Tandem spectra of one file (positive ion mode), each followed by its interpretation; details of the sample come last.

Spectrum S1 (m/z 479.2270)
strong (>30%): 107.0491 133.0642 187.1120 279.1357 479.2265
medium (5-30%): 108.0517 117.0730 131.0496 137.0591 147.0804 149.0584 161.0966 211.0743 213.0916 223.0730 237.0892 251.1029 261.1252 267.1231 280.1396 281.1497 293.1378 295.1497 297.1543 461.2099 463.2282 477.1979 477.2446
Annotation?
Ion C25H35O9+, likely [M+H]+ of C25H34O9; structure open. RT 4.2 min.
Possible structures for C25H34O9 [M+H]+ (probability): OCC1OC(OC(CCc2ccc(O)cc2)CC(O)CCc2ccc(O)cc2)C(O)C(O)C1O: 0.09 | OCC1OC(OC(CCCCc2ccc(O)c(O)c2)CCc2ccc(O)cc2)C(O)C(O)C1O: 0.04 | none of these: 0.87
Assigned peaks: m/z 479.2265 C25H35O9+ precursor | m/z 297.1543 C12H25O8+ (loss of C13H10O) | m/z 293.1378 C16H21O5+ (loss of C9H14O4) | m/z 267.1231 C14H19O5+ | m/z 213.0916 C14H13O2+ | m/z 211.0743 C14H11O2+ | m/z 187.1120 C13H15O+ | m/z 161.0966 C11H13O+ | m/z 147.0804 C10H11O+ | m/z 137.0591 C8H9O2+ | m/z 133.0642 C9H9O+ | m/z 131.0496 C9H7O+ | m/z 107.0491 C7H7O+

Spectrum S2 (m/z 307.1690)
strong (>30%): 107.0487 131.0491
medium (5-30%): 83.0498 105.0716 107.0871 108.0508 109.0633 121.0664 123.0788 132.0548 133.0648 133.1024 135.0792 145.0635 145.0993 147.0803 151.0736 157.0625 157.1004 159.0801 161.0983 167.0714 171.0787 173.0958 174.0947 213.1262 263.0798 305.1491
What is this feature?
Ion formula C21H23O2+; adduct and structure open. Possibly formed in the source. RT 4.7 min.
Assigned peaks: m/z 213.1262 C15H17O+ (loss of C6H6O) | m/z 173.0958 C12H13O+ (loss of C9H10O) | m/z 159.0801 C11H11O+ (loss of C10H12O) | m/z 157.1004 C12H13+ (loss of C9H10O2) | m/z 147.0803 C10H11O+ (loss of C11H12O) | m/z 135.0792 C9H11O+ (loss of C12H12O) | m/z 133.0648 C9H9O+ (loss of C12H14O) | m/z 131.0491 C9H7O+ (loss of C12H16O) | m/z 107.0487 C7H7O+ | m/z 83.0498 C5H7O+

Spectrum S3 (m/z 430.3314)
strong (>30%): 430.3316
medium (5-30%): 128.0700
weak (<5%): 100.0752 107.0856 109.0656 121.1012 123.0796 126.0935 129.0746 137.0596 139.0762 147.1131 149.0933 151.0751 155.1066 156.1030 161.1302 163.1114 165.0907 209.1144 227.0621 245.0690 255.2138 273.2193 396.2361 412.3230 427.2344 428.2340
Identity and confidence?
Ion formula C27H44NO3+; adduct and structure open. RT 4.8 min.
Assigned peaks: m/z 430.3316 C27H44NO3+ precursor | m/z 165.0907 C10H13O2+ | m/z 163.1114 C11H15O+ | m/z 155.1066 C9H15O2+ | m/z 151.0751 C9H11O2+ | m/z 137.0596 C8H9O2+ | m/z 128.0700 C6H10NO2+ | m/z 123.0796 C8H11O+ | m/z 121.1012 C9H13+ | m/z 109.0656 C7H9O+ | m/z 107.0856 C8H11+ | m/z 100.0752 C5H10NO+

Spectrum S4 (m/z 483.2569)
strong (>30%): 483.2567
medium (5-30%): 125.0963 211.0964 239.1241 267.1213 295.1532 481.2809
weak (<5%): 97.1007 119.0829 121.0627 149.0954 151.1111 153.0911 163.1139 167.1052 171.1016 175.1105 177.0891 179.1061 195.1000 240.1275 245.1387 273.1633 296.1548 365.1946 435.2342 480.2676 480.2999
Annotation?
Ion C23H40NaO9+, likely [M+Na]+ of C23H40O9; structure open. Class: Glycerolipids. RT 6.3 min.
Assigned peaks: m/z 483.2567 C23H40NaO9+ precursor | m/z 435.2342 C22H36NaO7+ (loss of CH4O2) | m/z 295.1532 C16H23O5+ (loss of C7H17NaO4) | m/z 267.1213 C14H19O5+ | m/z 245.1387 C12H21O5+ | m/z 239.1241 C11H20NaO4+ | m/z 211.0964 C11H15O4+ | m/z 179.1061 C11H15O2+ | m/z 177.0891 C9H14NaO2+ | m/z 171.1016 C9H15O3+ | m/z 153.0911 C9H13O2+ | m/z 151.1111 C10H15O+ | m/z 149.0954 C10H13O+ | m/z 125.0963 C8H13O+ | m/z 121.0627 C6H10NaO+ | m/z 97.1007 C7H13+

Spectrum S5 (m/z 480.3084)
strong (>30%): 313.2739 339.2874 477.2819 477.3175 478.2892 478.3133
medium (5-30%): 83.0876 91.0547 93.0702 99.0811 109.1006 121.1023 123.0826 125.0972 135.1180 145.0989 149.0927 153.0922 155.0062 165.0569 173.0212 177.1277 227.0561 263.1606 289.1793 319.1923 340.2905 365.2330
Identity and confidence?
Lipid: LPE 18:1 (C23H46NO7P, [M+H]+). Double-bond position and branching are not determined. RT 7.1 min.
Assigned peaks: m/z 339.2874 C21H39O3+ (loss of C2H8NO4P) | m/z 313.2739 C19H37O3+ (loss of C4H10NO4P) | m/z 177.1277 C12H17O+ | m/z 173.0212 C3H10O6P+ | m/z 165.0569 C12H7N+• | m/z 109.1006 C8H13+ | m/z 99.0811 C6H11O+ | m/z 93.0702 C7H9+ | m/z 91.0547 C7H7+

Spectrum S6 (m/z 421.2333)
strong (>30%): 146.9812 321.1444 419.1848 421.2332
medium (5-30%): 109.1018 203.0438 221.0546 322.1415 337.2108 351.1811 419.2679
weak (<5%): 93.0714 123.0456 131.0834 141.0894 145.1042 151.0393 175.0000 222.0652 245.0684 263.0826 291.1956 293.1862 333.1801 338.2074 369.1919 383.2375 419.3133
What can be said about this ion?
Ion C18H39NaO7P+, likely [M+Na]+ of C18H39O7P; structure open. Class: Organic phosphoric acids and derivatives. RT 7.4 min.
Possible structures for C18H39O7P [M+Na]+ (probability): Tri(butoxyethyl)phosphate, CCCCOCCOP(=O)(OCCOCCCC)OCCOCCCC: 0.16 | none of these: 0.84
Assigned peaks: m/z 421.2332 C18H39NaO7P+ precursor | m/z 321.1444 C12H27NaO6P+ (loss of C6H12O) | m/z 293.1862 C14H30O4P+ (loss of C4H9NaO3) | m/z 221.0546 C6H15NaO5P+ | m/z 203.0438 C6H13NaO4P+ | m/z 146.9812 C2H5NaO4P+ | m/z 109.1018 C8H13+

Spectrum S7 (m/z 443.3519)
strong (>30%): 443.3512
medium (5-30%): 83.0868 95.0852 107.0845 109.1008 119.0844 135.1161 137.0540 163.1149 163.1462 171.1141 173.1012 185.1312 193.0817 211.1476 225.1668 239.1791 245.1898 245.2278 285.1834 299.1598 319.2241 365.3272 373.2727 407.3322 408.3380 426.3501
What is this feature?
Ion formula C29H47O3+; adduct and structure open. RT 8.5 min.
Possible structures for C29H46O3 [M+H]+ (probability): 7-dehydroporiferasterol peroxide, CCC(C=CC(C)C1CCC2C1(C)CCC1C23C=CC2(CC(O)CCC12C)OO3)C(C)C: 0.15 | CC(=CC(C)C1CCC2C1(C)CCC1C23C=CC2(CC(O)CCC12C)OO3)C(C)C(C)C: 0.04 | none of these: 0.81
Assigned peaks: m/z 443.3512 C29H47O3+ precursor | m/z 426.3501 C29H46O2+• | m/z 408.3380 C29H44O+• | m/z 407.3322 C29H43O+ (loss of 2 H2O) | m/z 373.2727 C24H37O3+ (loss of C5H10) | m/z 285.1834 C19H25O2+ (loss of C10H22O) | m/z 245.1898 C17H25O+ (loss of C12H22O2) | m/z 239.1791 C18H23+ | m/z 211.1476 C16H19+ | m/z 135.1161 C10H15+ | m/z 119.0844 C9H11+ | m/z 109.1008 C8H13+ | m/z 107.0845 C8H11+ | m/z 95.0852 C7H11+

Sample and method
Species: Homo sapiens
Instrument: maXis
Preparation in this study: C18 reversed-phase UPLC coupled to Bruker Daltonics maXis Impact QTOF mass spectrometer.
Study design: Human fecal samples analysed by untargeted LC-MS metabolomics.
Material: feces
Method: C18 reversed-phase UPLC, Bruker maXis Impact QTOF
Project: ONR - Human- QTOF
Repository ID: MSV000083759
